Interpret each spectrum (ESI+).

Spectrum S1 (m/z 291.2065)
105.0699	11	C8H9+ (C9H18N2O2 lost)
115.0390	2
122.0965	5	C8H12N+ (C9H15NO2 lost)
152.1071	5	C9H14NO+ (C8H13NO lost)
170.1176	3
202.1230	3
256.1697	16	C17H22NO+ (H2O + NH3 lost)
273.1229	4
274.1801	100	C17H24NO2+ (NH3 lost)
291.2078	9	C17H27N2O2+ (precursor)
ID: Formula only (level 4): ion C17H27N2O2+; adduct uncertain. Elutes at 176 s.

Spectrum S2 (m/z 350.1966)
84.0446	2	C4H6NO+
84.0811	3	C5H10N+
86.0966	3	C5H12N+
116.0706	2	C5H10NO2+
120.0808	2	C8H10N+
136.0759	2	C8H10NO+
143.0814	3
144.0655	5	C6H10NO3+
150.1281	2	C10H16N+
159.1141	1
179.9972	1
190.0860	3	C11H12NO2+ (C8H16O3 lost)
268.1185	2	C13H18NO5+ (C6H10 lost)
286.1083	2
304.1199	2
318.1480	3
318.1804	2
332.1161	2
332.1513	4
332.1861	23	C19H26NO4+ (H2O lost)
333.1436	3
350.1969	100	C19H28NO5+ (precursor)
ID: Best ion formula, uncertain: C19H28NO5+. Elutes at 220 s.

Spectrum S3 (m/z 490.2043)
84.0445	8	C4H6NO+
89.0598	12	C4H9O2+
96.0444	6	C5H6NO+
98.0601	5	C5H8NO+
109.0284	2
116.0707	24	C5H10NO2+
126.0550	15	C6H8NO2+
130.0499	9	C5H8NO3+
133.0859	10	C6H13O3+
138.0550	100	C7H8NO2+
144.0656	21	C6H10NO3+
145.0497	3
162.0762	54	C6H12NO4+
168.0656	29	C8H10NO3+
177.1123	3
186.0762	26	C8H12NO4+
230.1025	3
258.0973	4	C11H16NO6+
301.1391	40	C13H21N2O6+ (C7H11NO5 lost)
305.1339	4	C12H21N2O7+ (C8H11NO4 lost)
327.2013	10
329.1342	21	C14H21N2O7+ (C6H11NO4 lost)
ID: C20H32N3O11+; most likely C20H31N3O11 as [M+H]+. No structure assigned. Elutes at 213 s.
Ranked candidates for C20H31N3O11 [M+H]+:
  COC(=O)CCC(NC(=O)C(C)NC(=O)C(C)OC1C(O)C2COC(O2)C1NC(C)=O)C(=O)O (in silico), p=13%
  none of these, p=87%

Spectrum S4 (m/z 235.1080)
104.0707	12	C4H10NO2+ (C8H5NO lost)
105.0742	7
130.0652	17	C9H8N+ (C3H7NO3 lost)
132.0444	9	C8H6NO+ (C4H9NO2 lost)
157.0762	11	C10H9N2+ (C2H6O3 lost)
158.0602	36	C10H8NO+ (C2H7NO2 lost)
174.0916	2
175.0868	100	C10H11N2O+ (C2H4O2 lost)
186.0549	4
203.1093	2
217.0975	11	C12H13N2O2+ (H2O lost)
217.1310	4
218.0815	8	C12H12NO3+ (NH3 lost)
235.1080	36	C12H15N2O3+ (precursor)
ID: C12H15N2O3+; most likely C12H14N2O3 as [M+H]+. No structure assigned. Elutes at 182 s.
Ranked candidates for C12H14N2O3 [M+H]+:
  COC(=O)C(N)CC1C(=O)Nc2ccccc21 (in silico), p=15%
  COC(=O)CC1c2ccccc2NC(=O)C1N, p=5%
  COC(=O)C1CC2c3ccccc3NOC2N1, p=5%
  COC(=O)C1CC2(O)c3ccccc3NC2N1, p=5%
  none of these, p=70%

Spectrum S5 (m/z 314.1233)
84.0809	12	C5H10N+
86.0965	21	C5H12N+
89.0598	54	C4H9O2+
111.0440	11	C6H7O2+
129.0546	11	C6H9O3+ (C8H11NO4 lost)
130.0863	40	C6H12NO2+ (C8H8O5 lost)
133.0860	35	C6H13O3+ (C8H7NO4 lost)
140.0707	41	C7H10NO2+ (C7H10O5 lost)
168.0656	100	C8H10NO3+ (C6H10O4 lost)
195.1225	11
201.1233	19
208.0965	9	C11H14NO3+ (C3H6O4 lost)
250.1064	9
261.1119	12
268.1175	10	C13H18NO5+ (CH2O2 lost)
279.1223	20
282.0974	72	C13H16NO6+ (CH4O lost)
296.1108	19
296.1496	10
297.1008	12
297.1363	18
297.1895	14
ID: Composition C14H20NO7+; not identified further. Elutes at 205 s.

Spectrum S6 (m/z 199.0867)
81.0701	5
86.0965	5
93.0701	6
99.0442	5
100.0758	7
107.0857	6
109.0286	5
109.0651	5
111.0444	6
120.0571	13	C8H8O+•
121.0650	5	C8H9O+ (C4H2N2 lost)
121.1012	6
125.0029	6
125.0600	6
135.0806	5
139.0393	11
139.0757	10
153.0914	7
167.0332	5
167.0701	5
181.0759	100	C12H9N2+ (H2O lost)
199.0864	65	C12H11N2O+ (precursor)
ID: C12H11N2O+; most likely C12H10N2O as [M+H]+. No structure assigned. Elutes at 229 s.

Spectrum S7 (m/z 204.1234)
84.0445	2
85.0285	4	C4H5O2+ (C5H13NO2 lost)
86.0967	2
99.0442	3
102.0551	6	C4H8NO2+ (C5H10O2 lost)
112.1122	31	C7H14N+ (C2H4O4 lost)
115.0755	6	C6H11O2+ (C3H7NO2 lost)
126.0551	3
126.0916	2
130.0500	10	C5H8NO3+ (C4H10O lost)
130.1228	2
138.0551	3
144.0656	3
145.0496	2
148.0619	3
158.1178	100	C8H16NO2+ (CH2O2 lost)
204.1230	9	C9H18NO4+ (precursor)
ID: Composition C9H18NO4+; not identified further. Class: Carboxylic acids and derivatives. Elutes at 68 s.

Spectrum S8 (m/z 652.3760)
86.0966	4
87.0442	10	C4H7O2+
89.0598	100	C4H9O2+
129.1024	2
131.0707	4
133.0860	72	C6H13O3+
175.0970	3
177.1123	21	C8H17O4+
221.1384	5	C10H21O5+
283.1761	2
459.2802	3
503.3066	27	C22H47O12+ (C5H11NO4 lost)
ID: C27H58NO16+; most likely C27H54O16 as [M+NH4]+. No structure assigned. Elutes at 248 s.
Ranked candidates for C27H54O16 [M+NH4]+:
  OCCOCCOCCOCCOCCOCCOCCOCCOCCOCCOCCOC1OCC(O)C(O)C1O (in silico), p=13%
  OCCOCCOCCOCCOCCOCCOCCOCCOCCOCCOCCOC1OC(CO)C(O)C1O (in silico), p=3%
  COC(=O)C(O)C(O)COCCOCCOCCOCCOCCOCCOCCOCCOCCOCCOCCO (in silico), p=3%
  none of these, p=81%

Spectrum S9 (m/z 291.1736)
84.0809	36	C5H10N+
132.0842	100	C6H14NS+ (C7H13NO3 lost)
144.0809	10	C10H10N+ (C3H17NO3S lost)
246.1126	2
273.1225	2
291.1724	31	C13H27N2O3S+ (precursor)
ID: C13H27N2O3S+; most likely C13H26N2O3S as [M+H]+. No structure assigned. Class: Carboxylic acids and derivatives. Elutes at 212 s.

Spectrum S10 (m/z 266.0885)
84.0810	2
85.0286	5	C4H5O2+ (C6H7N5O2 lost)
113.0234	8	C5H5O3+ (C5H7N5O lost)
127.0390	10	C6H7O3+ (C4H5N5O lost)
136.0619	41	C5H6N5+ (C5H6O4 lost)
150.0776	29	C6H8N5+ (C4H4O4 lost)
159.0834	3
162.0776	63	C7H8N5+ (C3H4O4 lost)
164.1436	3
188.0568	44	C8H6N5O+ (C2H6O3 lost)
199.0597	2
204.1020	3
206.0674	44	C8H8N5O2+ (C2H4O2 lost)
206.1186	4
216.0510	3	C9H6N5O2+ (CH6O2 lost)
220.0824	11	C9H10N5O2+ (CH2O2 lost)
220.1324	2
248.0741	12
248.1297	4
248.1643	3
249.1235	2
266.0883	100	C10H12N5O4+ (precursor)
ID: C10H12N5O4+; most likely C10H11N5O4 as [M+H]+. No structure assigned. Class: Carboxylic acids and derivatives. Elutes at 127 s.

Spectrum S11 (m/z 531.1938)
84.0446	87	C4H6NO+
102.0550	32	C4H8NO2+
122.0601	25	C7H8NO+
130.0500	99	C5H8NO3+
144.0656	100	C6H10NO3+
147.0765	28	C5H11N2O3+
150.0550	52	C8H8NO2+
160.0759	34	C10H10NO+
168.0656	89	C8H10NO3+
177.1024	52	C10H13N2O+
182.0813	50	C9H12NO3+
195.0765	29	C9H11N2O3+
196.0606	54	C9H10NO4+
210.0762	23	C10H12NO4+
213.0872	52	C9H13N2O4+
227.1030	22	C10H15N2O4+
241.0823	50	C10H13N2O5+
255.0978	34	C11H15N2O5+
259.0925	40	C10H15N2O6+
273.1086	25	C11H17N2O6+
471.1736	25	C19H27N4O10+ (C2H4O2 lost)
485.1888	32	C20H29N4O10+ (CH2O2 lost)
ID: C21H31N4O12+; most likely C21H30N4O12 as [M+H]+. No structure assigned. Class: Carboxylic acids and derivatives. Elutes at 118 s.

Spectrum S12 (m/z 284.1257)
89.0598	8
98.9842	64
102.0550	100	C4H8NO2+ (C11H11NaO lost)
103.0753	4
111.0443	5	C6H7O2+ (C9H12NNaO lost)
129.0548	4	C6H9O3+ (C9H10NNa lost)
133.0859	3
142.0864	6	C7H12NO2+ (C8H7NaO lost)
143.0704	6	C7H11O3+ (C8H8NNa lost)
147.1019	4
151.0966	4
213.0911	5	C14H13O2+ (CH6NNaO lost)
220.0968	4	C12H14NO3+ (C3H5Na lost)
224.0926	3
224.1646	5
241.0861	14
248.0918	7
252.1218	4
253.0862	17
266.1026	10
267.1803	3
284.1273	53	C15H19NNaO3+ (precursor)
ID: Composition C15H19NNaO3+; not identified further. Another ion of the same compound would help confirm this. Elutes at 219 s.

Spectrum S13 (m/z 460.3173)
105.0699	5	C8H9+
122.0965	3
152.1072	5	C9H14NO+
170.1177	4	C9H16NO2+
256.1698	11	C17H22NO+
274.1802	100	C17H24NO2+ (C9H18N2O2 lost)
291.2066	13	C17H27N2O2+ (C9H15NO2 lost)
443.2910	8	C26H39N2O4+ (NH3 lost)
460.3168	4	C26H42N3O4+ (precursor)
ID: Best ion formula, uncertain: C26H42N3O4+. Elutes at 193 s.

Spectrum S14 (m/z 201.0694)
84.0810	1	C5H10N+ (C3H3NO2S lost)
93.0700	1	C7H9+ (CH4N2O2S lost)
95.0856	1	C7H11+ (CH2N2O2S lost)
97.0649	1
111.0440	1	C6H7O2+ (C2H6N2S lost)
111.0807	1	C7H11O+ (CH2N2OS lost)
123.0917	1	C7H11N2+ (CH2O2S lost)
127.0156	2
127.0318	1	C5H7N2S+ (C3H6O2 lost)
139.0320	1	C6H7N2S+ (C2H6O2 lost)
139.0756	1	C8H11O2+ (H2N2S lost)
141.0469	1
141.1021	2	C7H13N2O+ (COS lost)
142.0562	4
142.0863	1	C7H12NO2+ (CHNS lost)
155.0626	1
155.0816	1	C7H11N2O2+ (CH2S lost)
168.0354	10	C7H8N2OS+•
186.0459	13	C7H10N2O2S+•
201.0697	100	C8H13N2O2S+ (precursor)
ID: Composition C8H13N2O2S+; not identified further. Elutes at 60 s.

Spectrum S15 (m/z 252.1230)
105.0700	2	C8H9+ (C5H9NO4 lost)
119.0730	8
120.0809	5	C8H10N+ (C5H8O4 lost)
135.0804	5
146.0965	58	C10H12N+ (C3H6O4 lost)
164.1071	3	C10H14NO+ (C3H4O3 lost)
192.1019	28	C11H14NO2+ (C2H4O2 lost)
206.0815	4	C11H12NO3+ (C2H6O lost)
206.1177	100	C12H16NO2+ (CH2O2 lost)
220.0974	2
234.1121	5
234.1852	4
252.1227	19	C13H18NO4+ (precursor)
ID: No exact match. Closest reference: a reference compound, CC(NC(Cc1ccccc1)C(=O)O)C(=O)O ([M+H]+ 238.1074), shifted by +14.0157 (+CH2). (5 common, 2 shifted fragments) Formula C13H17NO4, [M+H]+. Suggests one more CH2 (methylated form or homolog). Treat the relationship as a lead only. Elutes at 188 s.

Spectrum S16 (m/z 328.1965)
86.0965	6
89.0598	9	C4H9O2+
99.0441	100	C5H7O2+
116.0707	5
117.0547	31	C5H9O3+
133.0858	6	C6H13O3+ (C7H17NO5 lost)
161.0811	6	C7H13O4+ (C6H17NO4 lost)
185.1643	3
205.1074	3
215.1393	6
247.0962	3
265.1053	4
267.1434	4	C11H23O7+ (C2H7NO lost)
275.0919	3
275.1281	8
293.1030	6
293.1387	5
296.1123	3
310.1296	5
311.1143	6
311.1491	4
311.1727	3
ID: C13H30NO8+; most likely C13H26O8 as [M+NH4]+. No structure assigned. Elutes at 201 s.

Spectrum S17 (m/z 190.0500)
75.0443	12
98.0600	4
162.0550	100	C9H8NO2+ (CO lost)
190.0498	72	C10H8NO3+ (precursor)
ID: C10H8NO3+; most likely C10H7NO3 as [M+H]+. No structure assigned. Elutes at 172 s.
Ranked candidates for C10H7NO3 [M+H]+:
  Kynurenic acid, O=C(O)c1cc(=O)c2ccccc2[nH]1, p=47%
  (8-hydroxyquinolin-2-yl) formate, O=COc1ccc2cccc(O)c2n1, p=8%
  8-hydroxy-2-quinolinecarboxylic acid, O=C(O)c1ccc2cccc(O)c2n1, p=3%
  none of these, p=42%

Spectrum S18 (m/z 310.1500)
101.0598	4	C5H9O2+
144.1385	4
164.0932	100	C7H10N5+ (C6H10O4 lost)
274.1081	2
292.1185	4
293.1484	2
310.1501	15	C13H20N5O4+ (precursor)
ID: Composition C13H20N5O4+; not identified further. Elutes at 185 s.

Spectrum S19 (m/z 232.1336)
83.0491	1
84.0446	2
94.0653	10	C6H8N+ (C8H10O2 lost)
107.0493	2
111.0440	2	C6H7O2+ (C8H11N lost)
115.0755	1
120.0809	7	C8H10N+ (C6H8O2 lost)
126.0552	2	C6H8NO2+ (C8H10 lost)
138.0549	1
140.0706	2
141.0547	1
147.0806	4	C10H11O+ (C4H7NO lost)
148.1120	2	C10H14N+ (C4H4O2 lost)
158.0816	1
168.0241	2
168.0656	1
186.1281	2	C13H16N+ (CH2O2 lost)
186.1492	1
200.0927	1
214.1229	45	C14H16NO+ (H2O lost)
215.1471	1
232.1336	100	C14H18NO2+ (precursor)
ID: Composition C14H18NO2+; not identified further. Elutes at 149 s.

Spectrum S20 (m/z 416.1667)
84.0445	55	C4H6NO+
102.0550	11	C4H8NO2+
116.0706	8	C5H10NO2+
130.0498	10	C5H8NO3+
144.0656	100	C6H10NO3+
150.0549	10	C8H8NO2+
168.0655	8	C8H10NO3+
182.0812	17	C9H12NO3+
195.0770	7	C9H11N2O3+
209.0929	8	C10H13N2O3+
210.0765	9	C10H12NO4+
213.0879	6	C9H13N2O4+
227.1035	11	C10H15N2O4+ (C7H11NO5 lost)
228.0870	9	C10H14NO5+ (C7H12N2O4 lost)
255.0975	31	C11H15N2O5+ (C6H11NO4 lost)
269.1129	10	C12H17N2O5+ (C5H9NO4 lost)
273.1081	21	C11H17N2O6+ (C6H9NO3 lost)
335.1124	9
353.1248	6
356.1452	6	C15H22N3O7+ (C2H4O2 lost)
363.1071	10
381.1166	13
ID: Ion C17H26N3O9+; neutral C17H25N3O9, RDBE 7; structure open. Elutes at 188 s.

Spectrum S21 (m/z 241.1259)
75.0444	9	C3H7O2+ (C10H14S lost)
83.0493	2
91.0544	75	C7H7+ (C6H14O2S lost)
101.0598	2
105.0701	56	C8H9+ (C5H12O2S lost)
107.0858	2
115.0543	4
117.0700	41	C9H9+ (C4H12O2S lost)
128.0622	14	C10H8+•
131.0857	4	C10H11+ (C3H10O2S lost)
133.0650	4
135.0808	3
143.0858	100	C11H11+ (C2H10O2S lost)
161.0964	56	C11H13O+ (C2H8OS lost)
164.0201	2
179.1066	3
181.0484	3
195.1213	2
196.0975	2
224.0915	2
241.1255	30	C13H21O2S+ (precursor)
ID: Level 4: C13H21O2S+. Elutes at 152 s.

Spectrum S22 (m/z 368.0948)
84.0445	21	C4H6NO+
90.0550	5	C3H8NO2+
92.0165	10	C2H6NOS+
112.0393	29	C5H6NO2+
113.0346	3
122.0093	100
126.0551	2
130.0499	9	C5H8NO3+
142.0499	3
144.0656	82	C6H10NO3+
145.0608	7	C5H9N2O3+
181.0611	3
191.0486	84	C6H11N2O3S+ (C6H11NO3S lost)
222.0255	35	C7H12NO3S2+ (C5H10N2O3 lost)
239.0520	41	C7H15N2O3S2+ (C5H7NO3 lost)
257.0591	7	C10H13N2O4S+ (C2H9NO2S lost)
261.0361	4	C9H13N2O3S2+ (C3H9NO3 lost)
279.0466	17	C9H15N2O4S2+ (C3H7NO2 lost)
368.0927	2	C12H22N3O6S2+ (precursor)
ID: C12H22N3O6S2+; most likely C12H21N3O6S2 as [M+H]+. No structure assigned. Elutes at 170 s.

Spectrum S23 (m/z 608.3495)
86.0966	2
87.0442	7	C4H7O2+
89.0598	100	C4H9O2+
131.0703	3
133.0860	73	C6H13O3+
177.1123	25	C8H17O4+
221.1376	3
283.1748	3
327.2008	2
371.2285	2
415.2542	4
447.3500	2
459.2802	35	C20H43O11+ (C5H11NO4 lost)
ID: C25H54NO15+; most likely C25H50O15 as [M+NH4]+. No structure assigned. Class: Organooxygen compounds. Elutes at 236 s.
Ranked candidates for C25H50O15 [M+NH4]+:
  OCCOCCOCCOCCOCCOCCOCCOCCOCCOCCOC1OCC(O)C(O)C1O (in silico), p=13%
  OCCOCCOCCOCCOCCOCCOCCOCCOCCOCCOC1OC(CO)C(O)C1O (in silico), p=6%
  O=C(O)OCCOCCOCCOCCOCCOCCOCCOCCOCCOCCOCCOCCO, p=4%
  none of these, p=77%

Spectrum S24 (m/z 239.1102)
79.0544	4
91.0543	21	C7H7+ (C6H12O2S lost)
103.0543	12	C8H7+ (C5H12O2S lost)
105.0699	8	C8H9+ (C5H10O2S lost)
117.0698	2
121.0648	40	C8H9O+ (C5H10OS lost)
129.0699	10	C10H9+ (C3H10O2S lost)
131.0493	8	C9H7O+ (C4H12OS lost)
131.0856	100	C10H11+ (C3H8O2S lost)
133.0649	3
149.0598	2
159.0806	19	C11H11O+ (C2H8OS lost)
177.0910	12	C11H13O2+ (C2H6S lost)
239.1101	20	C13H19O2S+ (precursor)
ID: Composition C13H19O2S+; not identified further. Elutes at 186 s.

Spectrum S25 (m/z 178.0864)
118.0651	5	C8H8N+ (C2H4O2 lost)
132.0445	10	C8H6NO+ (C2H6O lost)
132.0808	20	C9H10N+ (CH2O2 lost)
142.0652	3
160.0758	100	C10H10NO+ (H2O lost)
178.0863	17	C10H12NO2+ (precursor)
ID: C10H12NO2+; most likely C10H11NO2 as [M+H]+. No structure assigned. Elutes at 238 s.
Ranked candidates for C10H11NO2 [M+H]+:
  3-(2-hydroxyethyl)-1,3-dihydroindol-2-one, O=C1Nc2ccccc2C1CCO, p=9%
  3-hydroxy-1,3,4,5-tetrahydro-1-benzazepin-2-one, O=C1Nc2ccccc2CCC1O, p=8%
  3a-Hydroxyfuroindoline, OC12CCOC1Nc1ccccc12, p=4%
  CC1c2ccccc2NC(=O)C1O (in silico), p=3%
  none of these, p=76%

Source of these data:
Source given for the study: environmental samples
Mass spectrometer: Q Exactive
Setting: coral reef, Moorea
Material: reef seawater dissolved organic matter (PPL extract)
Extract: solid-phase extraction (PPL)
Data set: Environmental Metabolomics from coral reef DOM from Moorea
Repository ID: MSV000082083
